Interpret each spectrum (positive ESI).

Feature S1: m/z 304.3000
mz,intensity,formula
58.066,313,C3H8N+
87.969,37,
91.055,888,C7H7+
144.860,37,
212.237,476,
304.300,999,precursor
Call: [M]+ of C21H38N: Benzododecinium, CCCCCCCCCCCC[N+](C)(C)Cc1ccccc1, or an isomer much like it. Class: Benzene and substituted derivatives. (p = 0.97). Retention 560 s.
Candidates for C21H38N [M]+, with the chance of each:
- Benzododecinium, CCCCCCCCCCCC[N+](C)(C)Cc1ccccc1: 97%
- not listed: 3%

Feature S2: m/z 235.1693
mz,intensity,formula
57.071,285,C4H9+ loss of C11H14O2
81.070,214,C6H9+ loss of C9H14O2
95.086,270,C7H11+ loss of C8H12O2
119.086,180,C9H11+ loss of C6H12O2
121.102,205,C9H13+ loss of C6H10O2
133.102,175,C10H13+ loss of C5H10O2
147.117,153,C11H15+ loss of C4H8O2
179.107,506,C11H15O2+ loss of C4H8
217.195,177,
235.170,999,precursor
Call: Composition C15H23O2+; not identified further. (p = 1.00). Retention 593 s.

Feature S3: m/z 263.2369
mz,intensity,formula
67.055,638,C5H7+ loss of C13H24O
69.071,205,C5H9+ loss of C13H22O
81.070,884,C6H9+ loss of C12H22O
93.070,183,C7H9+ loss of C11H22O
95.086,999,C7H11+ loss of C11H20O
109.102,567,C8H13+ loss of C10H18O
121.102,227,C9H13+ loss of C9H18O
123.117,249,C9H15+ loss of C9H16O
245.226,294,C18H29+ loss of H2O
263.237,684,precursor
Call: Composition C18H31O+; not identified further. (p = 1.00). Retention 638 s.

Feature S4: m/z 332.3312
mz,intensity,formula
58.066,329,C3H8N+
91.055,916,C7H7+
240.269,390,C16H34N+ loss of C7H8
332.331,999,precursor
Call: [M]+ of C23H42N: Benzyl-dimethyl-tetradecylammonium, CCCCCCCCCCCCCC[N+](C)(C)Cc1ccccc1, or an isomer much like it. (p = 0.97). Retention 573 s.
Candidates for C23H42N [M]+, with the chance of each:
- Benzyl-dimethyl-tetradecylammonium, CCCCCCCCCCCCCC[N+](C)(C)Cc1ccccc1: 97%
- not listed: 3%

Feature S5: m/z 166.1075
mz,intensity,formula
56.050,93,C3H6N+ loss of C3H10O4
58.066,66,C3H8N+ loss of C3H8O4
74.061,94,C3H8NO+ loss of C3H8O3
102.022,53,
115.965,152,
116.972,72,
118.087,838,C5H12NO2+ loss of CH4O2
122.081,61,C4H12NO3+ loss of C2H4O
142.967,143,
166.108,999,precursor
Call: Composition C6H16NO4+; not identified further. (p = 0.93). Retention 572 s.
Candidates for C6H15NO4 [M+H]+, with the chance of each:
- 2-hydroxy-N,N-bis(2-hydroxyethyl)ethanamine oxide, [O-][N+](CCO)(CCO)CCO: 48%
- not listed: 52%

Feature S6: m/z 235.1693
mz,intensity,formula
57.071,346,C4H9+ loss of C11H14O2
81.070,53,C6H9+ loss of C9H14O2
95.086,67,C7H11+ loss of C8H12O2
109.101,49,C8H13+ loss of C7H10O2
121.102,38,C9H13+ loss of C6H10O2
133.101,34,C10H13+ loss of C5H10O2
179.107,366,C11H15O2+ loss of C4H8
217.194,54,
219.903,39,
235.169,999,precursor
Call: C15H23O2+; most likely C15H22O2 as [M+H]+. No structure assigned. (p = 0.98). Retention 610 s.
Candidates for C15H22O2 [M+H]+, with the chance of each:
- 3,5-Ditert-butyl-4-hydroxybenzaldehyde, CC(C)(C)c1cc(C=O)cc(C(C)(C)C)c1O: 22%
- 3,5-Di-tert-butylsalicylaldehyde, CC(C)(C)c1cc(C=O)c(O)c(C(C)(C)C)c1: 13%
- 3,5-Di-tert-butylbenzoic acid, CC(C)(C)c1cc(C(=O)O)cc(C(C)(C)C)c1: 4%
- not listed: 61%

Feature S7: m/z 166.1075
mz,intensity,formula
56.050,82,C3H6N+ loss of C3H10O4
58.066,52,C3H8N+ loss of C3H8O4
74.061,108,C3H8NO+ loss of C3H8O3
102.022,54,
115.964,214,
116.972,67,
118.086,781,C5H12NO2+ loss of CH4O2
133.975,64,
142.967,170,
166.107,999,precursor
Call: Composition C6H16NO4+; not identified further. (p = 0.93). Retention 567 s.
Candidates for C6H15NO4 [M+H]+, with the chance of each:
- 2-hydroxy-N,N-bis(2-hydroxyethyl)ethanamine oxide, [O-][N+](CCO)(CCO)CCO: 48%
- not listed: 52%

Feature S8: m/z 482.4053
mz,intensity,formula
57.071,143,C4H9+
71.086,118,C5H11+
74.097,524,
85.102,61,C6H13+
89.060,999,
133.086,435,
177.113,88,
283.174,85,
Call: Composition C25H56NO7+; not identified further. (p = 0.95). Retention 643 s.

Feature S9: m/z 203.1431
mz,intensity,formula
81.071,109,C6H9+ loss of C8H10O
95.086,141,C7H11+ loss of C7H8O
119.086,185,C9H11+ loss of C5H8O
121.101,128,C9H13+ loss of C5H6O
133.102,185,C10H13+ loss of C4H6O
147.081,121,C10H11O+ loss of C4H8
157.102,162,C12H13+ loss of C2H6O
161.096,226,C11H13O+ loss of C3H6
185.133,180,C14H17+ loss of H2O
203.143,999,precursor
Call: Composition C14H19O+; not identified further. (p = 1.00). Retention 566 s.

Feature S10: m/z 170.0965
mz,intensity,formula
92.050,122,C6H6N+ loss of C6H6
93.058,124,C6H7N+•
97.102,5,
114.128,24,
133.077,6,
147.031,6,
153.070,10,C12H9+ loss of NH3
170.097,999,precursor
Call: Composition C12H12N+; not identified further. Class: Benzene and substituted derivatives. (p = 1.00). Retention 645 s.

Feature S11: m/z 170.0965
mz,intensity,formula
92.050,110,C6H6N+ loss of C6H6
93.058,132,C6H7N+•
106.915,9,
114.128,42,
153.070,20,C12H9+ loss of NH3
170.097,999,precursor
Call: Composition C12H12N+; not identified further. (p = 1.00). Retention 661 s.

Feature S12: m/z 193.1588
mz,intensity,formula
81.070,245,C6H9+ loss of C7H12O
95.086,354,C7H11+ loss of C6H10O
107.086,222,C8H11+ loss of C5H10O
109.065,200,C7H9O+ loss of C6H12
109.101,512,C8H13+ loss of C5H8O
119.086,241,C9H11+ loss of C4H10O
123.081,211,C8H11O+ loss of C5H10
137.096,827,C9H13O+ loss of C4H8
175.148,232,
193.158,999,precursor
Call: C13H21O+; most likely C13H20O as [M+H]+. No structure assigned. (p = 0.80). Retention 583 s.
Candidates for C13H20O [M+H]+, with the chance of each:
- beta-ionone, CC(=O)C=CC1=C(C)CCCC1(C)C: 29%
- 2-methyl-3-(2,6,6-trimethylcyclohex-2-en-1-yl)prop-2-enal, CC(C=O)=CC1C(C)=CCCC1(C)C: 4%
- 3a,6-dimethyl-6a-propan-2-yl-3,4-dihydro-1H-pentalen-2-one, CC1=CCC2(C)CC(=O)CC12C(C)C: 4%
- CC(C)=C1CCC2(C)CC(=O)CC12C: 3%
- not listed: 60%

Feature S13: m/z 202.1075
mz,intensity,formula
73.029,999,C3H5O2+ loss of C6H11NO2
130.086,442,C6H12NO2+ loss of C3H4O2
161.082,84,C7H13O4+ loss of C2H3N
202.108,453,precursor
Call: Composition C9H16NO4+; not identified further. (p = 0.99). Retention 671 s.

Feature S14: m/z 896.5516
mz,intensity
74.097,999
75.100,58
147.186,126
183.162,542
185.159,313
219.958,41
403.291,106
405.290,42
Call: No confident match or formula. Retention 664 s.

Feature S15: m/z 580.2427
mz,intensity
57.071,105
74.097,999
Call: No confident match or formula. Retention 652 s.

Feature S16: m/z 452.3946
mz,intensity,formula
57.071,227,C4H9+
71.086,241,C5H11+
74.097,207,
85.102,155,C6H13+
89.060,999,
133.086,414,
151.097,55,C6H15O4+
177.112,80,
218.019,129,
239.149,101,C10H23O6+
Call: Composition C24H54NO6+; not identified further. (p = 1.00). Retention 657 s.

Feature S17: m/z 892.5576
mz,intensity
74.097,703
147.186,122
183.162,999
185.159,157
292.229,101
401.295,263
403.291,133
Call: Unknown. Retention 660 s.

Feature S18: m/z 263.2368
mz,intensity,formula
57.071,420,C4H9+
67.055,689,C5H7+ loss of C13H24O
81.070,991,C6H9+ loss of C12H22O
93.070,231,C7H9+ loss of C11H22O
95.086,999,C7H11+ loss of C11H20O
109.102,677,C8H13+ loss of C10H18O
121.101,218,C9H13+ loss of C9H18O
123.117,299,C9H15+ loss of C9H16O
245.226,353,C18H29+ loss of H2O
263.237,654,precursor
Call: Composition C18H31O+; not identified further. (p = 1.00). Retention 616 s.

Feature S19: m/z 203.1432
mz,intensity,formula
69.070,272,C5H9+ loss of C9H10O
105.070,175,C8H9+ loss of C6H10O
119.086,269,C9H11+ loss of C5H8O
145.101,167,C11H13+ loss of C3H6O
157.101,298,C12H13+ loss of C2H6O
159.117,239,C12H15+ loss of C2H4O
161.096,157,C11H13O+ loss of C3H6
170.109,194,C13H14+•
185.133,368,C14H17+ loss of H2O
203.143,999,precursor
Call: Composition C14H19O+; not identified further. (p = 1.00). Retention 578 s.

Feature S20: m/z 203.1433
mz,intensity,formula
105.070,68,C8H9+ loss of C6H10O
119.086,165,C9H11+ loss of C5H8O
133.101,156,C10H13+ loss of C4H6O
147.080,55,C10H11O+ loss of C4H8
147.117,57,C11H15+ loss of C3H4O
157.102,77,C12H13+ loss of C2H6O
161.097,78,C11H13O+ loss of C3H6
175.149,164,C13H19+ loss of CO
185.132,82,
203.143,999,precursor
Call: Composition C14H19O+; not identified further. (p = 1.00). Retention 561 s.

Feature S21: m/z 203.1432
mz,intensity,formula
105.070,127,C8H9+ loss of C6H10O
119.086,314,C9H11+ loss of C5H8O
133.102,184,C10H13+ loss of C4H6O
147.080,154,C10H11O+ loss of C4H8
159.117,131,C12H15+ loss of C2H4O
161.096,162,C11H13O+ loss of C3H6
161.133,137,C12H17+ loss of C2H2O
175.112,122,C12H15O+ loss of C2H4
185.133,166,C14H17+ loss of H2O
203.143,999,precursor
Call: Composition C14H19O+; not identified further. (p = 1.00). Retention 572 s.

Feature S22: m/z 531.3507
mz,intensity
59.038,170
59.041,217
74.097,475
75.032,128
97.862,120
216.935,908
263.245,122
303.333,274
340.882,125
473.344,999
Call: Unassigned. Retention 627 s.

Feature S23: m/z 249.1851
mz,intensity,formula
69.071,83,C5H9+ loss of C11H16O2
95.086,111,C7H11+ loss of C9H14O2
119.086,106,C9H11+ loss of C7H14O2
121.102,164,C9H13+ loss of C7H12O2
133.101,138,C10H13+ loss of C6H12O2
150.068,116,C9H10O2+•
161.096,999,C11H13O+ loss of C5H12O
179.143,95,C12H19O+ loss of C4H6O
231.175,98,C16H23O+ loss of H2O
249.186,386,precursor
Call: Composition C16H25O2+; not identified further. (p = 1.00). Retention 592 s.

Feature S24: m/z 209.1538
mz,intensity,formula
57.071,66,C4H9+ loss of C9H12O2
69.071,674,C5H9+ loss of C8H12O2
85.029,62,C4H5O2+ loss of C9H16
99.044,228,C5H7O2+ loss of C8H14
109.102,100,C8H13+ loss of C5H8O2
111.117,999,C8H15+ loss of C5H6O2
117.960,255,
121.102,60,C9H13+ loss of C4H8O2
135.970,100,
209.154,273,precursor
Call: Composition C13H21O2+; not identified further. (p = 0.99). Retention 559 s.

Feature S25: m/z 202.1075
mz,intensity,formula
73.029,999,C3H5O2+ loss of C6H11NO2
130.086,468,C6H12NO2+ loss of C3H4O2
161.082,77,
202.108,474,precursor
Call: Composition C9H16NO4+; not identified further. (p = 0.99). Retention 677 s.

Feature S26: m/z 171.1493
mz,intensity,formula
55.055,79,C4H7+ loss of C5H12N2O
72.045,941,C3H6NO+ loss of C6H13N
83.086,276,C6H11+ loss of C3H8N2O
89.071,986,C3H9N2O+ loss of C6H10
156.094,47,
171.149,999,precursor
Call: C9H19N2O+; most likely C9H18N2O as [M+H]+. No structure assigned. (p = 0.90). Retention 627 s.
Candidates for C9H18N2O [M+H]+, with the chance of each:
- 3-Cyclohexyl-1,1-dimethylurea, CN(C)C(=O)NC1CCCCC1: 14%
- not listed: 86%

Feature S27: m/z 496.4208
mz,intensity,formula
57.071,122,C4H9+
71.086,71,C5H11+
74.097,415,
85.101,59,C6H13+
89.060,999,
133.086,380,
177.112,135,
218.242,182,
283.174,127,
303.324,78,
Call: Composition C26H58NO7+; not identified further. (p = 0.96). Retention 658 s.

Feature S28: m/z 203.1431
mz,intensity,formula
69.071,125,C5H9+ loss of C9H10O
81.070,158,C6H9+ loss of C8H10O
105.070,114,C8H9+ loss of C6H10O
109.065,123,C7H9O+ loss of C7H10
119.086,189,C9H11+ loss of C5H8O
143.086,139,C11H11+ loss of C3H8O
157.101,204,C12H13+ loss of C2H6O
159.117,166,C12H15+ loss of C2H4O
185.132,154,C14H17+ loss of H2O
203.143,999,precursor
Call: Composition C14H19O+; not identified further. (p = 1.00). Retention 589 s.

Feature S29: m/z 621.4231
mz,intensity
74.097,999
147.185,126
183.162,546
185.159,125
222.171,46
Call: No annotation. Retention 559 s.

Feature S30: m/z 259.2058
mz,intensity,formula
83.086,251,C6H11+ loss of C12H16O
119.086,249,C9H11+ loss of C9H16O
121.102,260,C9H13+ loss of C9H14O
133.101,295,C10H13+ loss of C8H14O
163.112,591,C11H15O+ loss of C7H12
171.117,290,C13H15+ loss of C5H12O
173.133,273,C13H17+ loss of C5H10O
199.149,334,C15H19+ loss of C3H8O
241.196,610,C18H25+ loss of H2O
259.206,999,precursor
Call: Composition C18H27O+; not identified further. (p = 1.00). Retention 606 s.

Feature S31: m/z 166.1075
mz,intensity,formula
55.055,72,C4H7+ loss of C2H9NO4
56.050,90,C3H6N+ loss of C3H10O4
58.066,59,C3H8N+ loss of C3H8O4
69.034,86,C4H5O+ loss of C2H11NO3
74.061,107,C3H8NO+ loss of C3H8O3
115.964,134,
116.972,68,
118.087,779,C5H12NO2+ loss of CH4O2
142.967,131,
166.108,999,precursor
Call: Composition C6H16NO4+; not identified further. (p = 0.93). Retention 561 s.
Candidates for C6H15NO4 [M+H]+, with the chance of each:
- 2-hydroxy-N,N-bis(2-hydroxyethyl)ethanamine oxide, [O-][N+](CCO)(CCO)CCO: 48%
- not listed: 52%

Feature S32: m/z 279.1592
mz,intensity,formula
57.071,121,C4H9+
69.070,121,C5H9+
81.071,157,C6H9+ loss of C10H14O4
85.065,160,C5H9O+ loss of C11H14O3
93.071,130,C7H9+ loss of C9H14O4
95.086,176,C7H11+ loss of C9H12O4
201.047,120,
219.057,261,
219.138,999,C14H19O2+ loss of C2H4O2
251.143,117,
Call: Composition C16H23O4+; not identified further. (p = 1.00). Retention 559 s.

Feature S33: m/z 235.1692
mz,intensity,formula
57.070,260,C4H9+ loss of C11H14O2
107.086,98,C8H11+ loss of C7H12O2
119.086,120,C9H11+ loss of C6H12O2
121.101,111,C9H13+ loss of C6H10O2
133.101,101,C10H13+ loss of C5H10O2
147.117,103,C11H15+ loss of C4H8O2
161.133,107,C12H17+ loss of C3H6O2
179.107,743,C11H15O2+ loss of C4H8
217.949,100,
235.170,999,precursor
Call: C15H23O2+; most likely C15H22O2 as [M+H]+. No structure assigned. (p = 0.94). Retention 581 s.
Candidates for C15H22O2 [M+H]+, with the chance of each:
- 3,5-Ditert-butyl-4-hydroxybenzaldehyde, CC(C)(C)c1cc(C=O)cc(C(C)(C)C)c1O: 12%
- 3,5-Di-tert-butylbenzoic acid, CC(C)(C)c1cc(C(=O)O)cc(C(C)(C)C)c1: 3%
- not listed: 85%

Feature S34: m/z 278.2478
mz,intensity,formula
67.055,657,C5H7+
81.070,999,C6H9+ loss of C12H23NO
93.070,316,C7H9+ loss of C11H23NO
95.086,989,C7H11+ loss of C11H21NO
107.086,306,C8H11+ loss of C10H21NO
109.102,505,C8H13+ loss of C10H19NO
121.102,307,C9H13+ loss of C9H19NO
123.117,296,C9H15+ loss of C9H17NO
243.211,264,C18H27+ loss of H2O + NH3
261.221,408,C18H29O+ loss of NH3
Call: Composition C18H32NO+; not identified further. Class: Fatty Acyls. (p = 0.98). Retention 624 s.

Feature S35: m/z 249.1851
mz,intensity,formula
69.071,112,C5H9+ loss of C11H16O2
71.050,143,C4H7O+ loss of C12H18O
93.070,140,C7H9+ loss of C9H16O2
107.086,145,C8H11+ loss of C8H14O2
119.086,130,C9H11+ loss of C7H14O2
121.101,278,C9H13+ loss of C7H12O2
133.101,126,C10H13+ loss of C6H12O2
179.143,318,C12H19O+ loss of C4H6O
218.990,139,
249.185,999,precursor
Call: Composition C16H25O2+; not identified further. (p = 1.00). Retention 574 s.

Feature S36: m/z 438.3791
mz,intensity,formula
57.071,160,C4H9+
66.891,48,
71.086,95,C5H11+
74.097,251,
85.102,86,C6H13+
89.060,999,
133.086,496,
177.113,99,
239.149,200,C10H23O6+ loss of C13H29N
303.328,109,
Call: Composition C23H52NO6+; not identified further. (p = 0.97). Retention 645 s.

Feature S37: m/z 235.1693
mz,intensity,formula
57.070,60,C4H9+ loss of C11H14O2
95.086,52,C7H11+ loss of C8H12O2
109.101,59,C8H13+ loss of C7H10O2
119.085,49,C9H11+ loss of C6H12O2
121.101,130,C9H13+ loss of C6H10O2
133.101,41,C10H13+ loss of C5H10O2
137.096,51,C9H13O+ loss of C6H10O
179.107,999,C11H15O2+ loss of C4H8
189.164,49,C14H21+ loss of CH2O2
235.169,635,precursor
Call: Composition C15H23O2+; not identified further. (p = 1.00). Retention 570 s.

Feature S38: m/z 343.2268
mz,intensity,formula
95.086,169,C7H11+
169.101,999,C13H13+ loss of C9H18O3
177.127,380,C12H17O+ loss of C10H14O2
183.117,207,C14H15+ loss of C8H16O3
223.148,233,C17H19+ loss of C5H12O3
225.164,890,C17H21+ loss of C5H10O3
241.159,268,C17H21O+ loss of C5H10O2
279.211,252,
297.221,948,
325.216,183,
Call: Composition C22H31O3+; not identified further. (p = 1.00). Retention 575 s.

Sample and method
Source given for the study: environmental samples
MS platform: Q Exactive HF
Preparation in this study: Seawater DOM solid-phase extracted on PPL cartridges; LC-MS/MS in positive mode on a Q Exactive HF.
Extract: PPL solid-phase extraction
Method: LC-MS/MS positive mode, Q Exactive HF
Setting: incubation experiment E2
Material: seawater dissolved organic matter
Data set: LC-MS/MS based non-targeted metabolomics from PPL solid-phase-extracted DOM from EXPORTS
